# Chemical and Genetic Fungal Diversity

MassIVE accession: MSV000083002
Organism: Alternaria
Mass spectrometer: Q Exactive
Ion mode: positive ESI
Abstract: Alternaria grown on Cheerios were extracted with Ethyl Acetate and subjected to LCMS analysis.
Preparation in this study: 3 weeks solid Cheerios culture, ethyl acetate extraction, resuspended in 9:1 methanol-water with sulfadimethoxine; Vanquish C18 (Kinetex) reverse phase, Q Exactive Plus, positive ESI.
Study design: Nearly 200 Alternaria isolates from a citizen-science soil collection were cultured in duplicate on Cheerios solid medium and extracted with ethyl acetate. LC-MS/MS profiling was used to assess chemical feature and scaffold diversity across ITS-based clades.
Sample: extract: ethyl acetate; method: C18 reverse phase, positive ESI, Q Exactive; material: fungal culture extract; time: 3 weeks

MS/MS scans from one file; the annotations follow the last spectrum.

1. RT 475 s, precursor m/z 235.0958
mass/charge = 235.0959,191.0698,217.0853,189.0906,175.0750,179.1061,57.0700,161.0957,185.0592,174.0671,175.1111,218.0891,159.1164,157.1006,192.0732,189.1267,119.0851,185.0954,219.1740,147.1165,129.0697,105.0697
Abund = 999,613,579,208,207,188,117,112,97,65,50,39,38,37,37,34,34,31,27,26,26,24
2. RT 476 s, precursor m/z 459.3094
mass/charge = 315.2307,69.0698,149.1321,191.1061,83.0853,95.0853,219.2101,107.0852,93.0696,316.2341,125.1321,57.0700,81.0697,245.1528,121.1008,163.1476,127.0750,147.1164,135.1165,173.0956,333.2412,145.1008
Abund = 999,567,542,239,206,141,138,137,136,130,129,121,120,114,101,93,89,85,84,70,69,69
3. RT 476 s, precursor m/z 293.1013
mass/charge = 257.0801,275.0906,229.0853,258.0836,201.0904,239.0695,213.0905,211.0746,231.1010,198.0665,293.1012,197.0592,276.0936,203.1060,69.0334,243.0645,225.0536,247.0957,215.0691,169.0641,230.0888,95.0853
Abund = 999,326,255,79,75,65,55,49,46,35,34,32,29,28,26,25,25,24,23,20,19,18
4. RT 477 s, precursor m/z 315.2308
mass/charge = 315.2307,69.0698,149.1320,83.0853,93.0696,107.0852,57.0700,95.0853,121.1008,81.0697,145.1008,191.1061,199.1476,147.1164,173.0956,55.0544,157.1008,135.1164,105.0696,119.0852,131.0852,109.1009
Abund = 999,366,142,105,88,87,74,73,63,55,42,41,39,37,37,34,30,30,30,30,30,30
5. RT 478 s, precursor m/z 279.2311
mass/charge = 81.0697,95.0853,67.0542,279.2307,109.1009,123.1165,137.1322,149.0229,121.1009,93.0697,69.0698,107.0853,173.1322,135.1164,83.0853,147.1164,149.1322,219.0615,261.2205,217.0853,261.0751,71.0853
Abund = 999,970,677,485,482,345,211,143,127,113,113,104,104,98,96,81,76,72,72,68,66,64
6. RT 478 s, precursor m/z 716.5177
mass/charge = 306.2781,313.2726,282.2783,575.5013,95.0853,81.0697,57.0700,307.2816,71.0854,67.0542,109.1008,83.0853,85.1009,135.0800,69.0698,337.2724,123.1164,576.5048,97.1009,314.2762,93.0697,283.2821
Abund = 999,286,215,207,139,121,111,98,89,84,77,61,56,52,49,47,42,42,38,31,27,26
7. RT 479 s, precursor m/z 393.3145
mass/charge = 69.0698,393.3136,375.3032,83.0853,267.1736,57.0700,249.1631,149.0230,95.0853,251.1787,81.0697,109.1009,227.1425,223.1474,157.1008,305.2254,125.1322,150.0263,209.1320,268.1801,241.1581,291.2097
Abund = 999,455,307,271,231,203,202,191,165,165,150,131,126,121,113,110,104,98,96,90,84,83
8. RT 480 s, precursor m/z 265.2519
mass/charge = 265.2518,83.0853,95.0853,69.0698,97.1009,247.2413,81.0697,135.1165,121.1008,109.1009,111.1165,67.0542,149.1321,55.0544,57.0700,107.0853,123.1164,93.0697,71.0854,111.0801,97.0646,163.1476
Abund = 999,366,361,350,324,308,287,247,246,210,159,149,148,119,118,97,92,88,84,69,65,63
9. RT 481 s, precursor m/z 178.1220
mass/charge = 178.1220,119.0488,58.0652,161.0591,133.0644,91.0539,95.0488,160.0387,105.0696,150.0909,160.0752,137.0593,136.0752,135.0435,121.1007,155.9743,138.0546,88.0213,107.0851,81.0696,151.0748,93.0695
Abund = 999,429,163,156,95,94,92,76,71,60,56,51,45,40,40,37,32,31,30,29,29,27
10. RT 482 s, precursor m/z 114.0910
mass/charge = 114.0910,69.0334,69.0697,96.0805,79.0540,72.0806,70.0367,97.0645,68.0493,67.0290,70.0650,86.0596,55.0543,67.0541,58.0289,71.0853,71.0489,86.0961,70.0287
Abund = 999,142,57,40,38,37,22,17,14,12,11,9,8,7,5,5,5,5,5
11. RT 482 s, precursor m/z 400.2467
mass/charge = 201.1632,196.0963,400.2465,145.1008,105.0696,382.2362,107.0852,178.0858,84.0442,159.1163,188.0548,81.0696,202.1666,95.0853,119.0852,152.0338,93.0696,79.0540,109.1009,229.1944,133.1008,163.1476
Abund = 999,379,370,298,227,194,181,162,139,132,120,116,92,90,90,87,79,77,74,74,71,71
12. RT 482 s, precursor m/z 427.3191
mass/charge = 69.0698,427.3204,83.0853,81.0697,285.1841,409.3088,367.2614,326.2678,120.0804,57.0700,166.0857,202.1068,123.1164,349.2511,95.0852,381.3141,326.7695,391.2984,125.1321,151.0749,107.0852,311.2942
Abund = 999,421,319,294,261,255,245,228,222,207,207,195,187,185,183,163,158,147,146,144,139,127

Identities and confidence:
1 (235.0958): C13H15O4+; most likely C13H14O4 as [M+H]+. No structure assigned.
2 (459.3094): Composition C28H43O5+; not identified further. Estimated probability 0.98.
3 (293.1013): Peaks explained: 275.0906 C15H15O5+, 257.0801 C15H13O4+, 229.0853 C14H13O3+. Altenuene, C15H16O6, [M+H]+, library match (level 2). SMILES COc1cc(O)c2c(c1)C1=CC(O)C(O)CC1(C)OC2=O
4 (315.2308): Composition C21H31O2+; not identified further. Estimated probability 1.00.
5 (279.2311): Assigned ions: 95.0853 C7H11+, 81.0697 C6H9+, 67.0542 C5H7+. Composition C18H31O2+; not identified further. Estimated probability 1.00.
6 (716.5177): Lipid PE 34:2 (C39H74NO8P, [M+H]+); chains and positions are not fixed.
7 (393.3145): Composition C28H41O+; not identified further. Class: Steroids and steroid derivatives. Estimated probability 0.96.
8 (265.2519): Composition C18H33O+; not identified further. Class: Fatty Acyls.
9 (178.1220): Composition C11H16NO+; not identified further. Estimated probability 0.96.
Structure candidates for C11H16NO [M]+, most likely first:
25% (2-formylphenyl)methyl-trimethylazanium, C[N+](C)(C)Cc1ccccc1C=O
4% trimethyl(phenacyl)azanium, C[N+](C)(C)CC(=O)c1ccccc1
3% (3-formylphenyl)methyl-trimethylazanium, C[N+](C)(C)Cc1cccc(C=O)c1
68% something else
10 (114.0910): Assigned ions: 97.0645 C6H9O+, 96.0805 C6H10N+, 79.0540 C6H7+, 72.0806 C4H10N+, 69.0697 C5H9+, 69.0334 C4H5O+. Composition C6H12NO+; not identified further. Estimated probability 1.00.
11 (400.2467): Altersetin, C24H33NO4, [M+H]+, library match (level 2). SMILES CC=CC=CC1C=CC2CC(C)CCC2C1(C)C(O)=C1C(=O)C(C(C)O)N=C1O Could also be CC=CC=CC1C=CC2CC(C)CCC2C1(C)C(=O)c1c(O)[nH]c(C(C)O)c1O.
12 (427.3191): The ion is best explained as C28H43O3+.
